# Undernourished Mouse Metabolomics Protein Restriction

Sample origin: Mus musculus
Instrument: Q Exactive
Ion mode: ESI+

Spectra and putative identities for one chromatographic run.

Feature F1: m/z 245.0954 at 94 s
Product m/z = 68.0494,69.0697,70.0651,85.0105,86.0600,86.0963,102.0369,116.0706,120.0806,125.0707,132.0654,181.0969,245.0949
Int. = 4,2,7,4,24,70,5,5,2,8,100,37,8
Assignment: Ion formula probably C10H17N2O3S+.
Annotated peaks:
68.0494 C4H6N+
70.0651 C4H8N+
85.0105 C4H5S+
86.0600 C4H8NO+
86.0963 C5H12N+
102.0369 C4H8NS+
116.0706 C5H10NO2+
125.0707 C6H9N2O+
132.0654 C5H10NO3+
181.0969 C9H13N2O2+ (CH4OS lost)
245.0949 C10H17N2O3S+ (precursor)

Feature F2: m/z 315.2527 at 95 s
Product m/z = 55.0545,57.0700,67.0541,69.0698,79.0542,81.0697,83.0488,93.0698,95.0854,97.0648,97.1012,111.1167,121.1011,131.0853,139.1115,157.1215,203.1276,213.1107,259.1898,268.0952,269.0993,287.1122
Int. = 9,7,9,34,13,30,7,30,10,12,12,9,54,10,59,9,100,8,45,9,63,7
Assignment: Putatively Dibutyl sebacate (C18H34O4, [M+H]+): CCCCOC(=O)CCCCCCCCC(=O)OCCCC.
Annotated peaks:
55.0545 C4H7+
57.0700 C4H9+ (*CCCC)
67.0541 C5H7+
69.0698 C5H9+
79.0542 C6H7+
81.0697 C6H9+
83.0488 C5H7O+
93.0698 C7H9+
95.0854 C7H11+
97.0648 C6H9O+
97.1012 C7H13+
111.1167 C8H15+
121.1011 C9H13+
131.0853 C10H11+
139.1115 C9H15O+
157.1215 C9H17O2+ (*CCCCC(=O)OCCCC)
203.1276 C10H19O4+
259.1898 C14H27O4+ (*OC(=O)CCCCCCCCC(=O)OCCCC)

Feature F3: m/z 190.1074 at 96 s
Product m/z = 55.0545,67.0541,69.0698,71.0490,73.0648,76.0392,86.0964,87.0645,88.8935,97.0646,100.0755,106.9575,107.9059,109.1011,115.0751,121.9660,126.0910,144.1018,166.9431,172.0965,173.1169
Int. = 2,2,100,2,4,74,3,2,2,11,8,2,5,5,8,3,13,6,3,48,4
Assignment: Ion formula C8H16NO4+; adduct and structure open.
Annotated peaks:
69.0698 C5H9+
73.0648 C4H9O+
76.0392 C2H6NO2+
97.0646 C6H9O+ (C2H7NO3 lost)
100.0755 C5H10NO+ (C3H6O3 lost)
115.0751 C6H11O2+ (C2H5NO2 lost)
126.0910 C7H12NO+ (CH2O2 + H2O lost)
144.1018 C7H14NO2+ (CH2O2 lost)
172.0965 C8H14NO3+ (H2O lost)

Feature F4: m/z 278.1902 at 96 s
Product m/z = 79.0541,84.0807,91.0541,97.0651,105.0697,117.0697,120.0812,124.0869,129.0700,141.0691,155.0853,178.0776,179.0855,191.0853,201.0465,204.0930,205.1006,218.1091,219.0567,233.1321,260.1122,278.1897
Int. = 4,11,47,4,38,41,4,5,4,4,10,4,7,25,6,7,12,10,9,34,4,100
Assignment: Neutral formula C20H23N ([M+H]+); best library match Amitriptyline, SMILES CN(C)CCC=C1c2ccccc2CCc2ccccc21.
Annotated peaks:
84.0807 C5H10N+
91.0541 C7H7+ benzyl/tropylium
105.0697 C8H9+
117.0697 C9H9+
129.0700 C10H9+
155.0853 C12H11+
179.0855 C14H11+ (C6H13N lost)
191.0853 C15H11+ (C5H13N lost)
204.0930 C16H12+•
205.1006 C16H13+ (*C=C1c2ccccc2CCc2ccccc21)
218.1091 C17H14+•
233.1321 C18H17+ (C2H7N lost)
278.1897 C20H24N+ (precursor)

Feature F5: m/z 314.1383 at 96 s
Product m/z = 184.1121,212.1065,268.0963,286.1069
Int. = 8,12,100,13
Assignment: Coumarin 314, CCOC(=O)c1cc2cc3c4c(c2oc1=O)CCCN4CCC3 or a close isomer (C18H19NO4, [M+H]+). Likely class: Coumarins and derivatives.
Annotated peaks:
184.1121 C13H14N+
212.1065 C14H14NO+
268.0963 C16H14NO3+ (C2H6O lost)
286.1069 C16H16NO4+ (C2H4 lost)
Candidates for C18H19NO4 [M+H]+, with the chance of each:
Coumarin 314, CCOC(=O)c1cc2cc3c4c(c2oc1=O)CCCN4CCC3, p=0.45
other, p=0.55
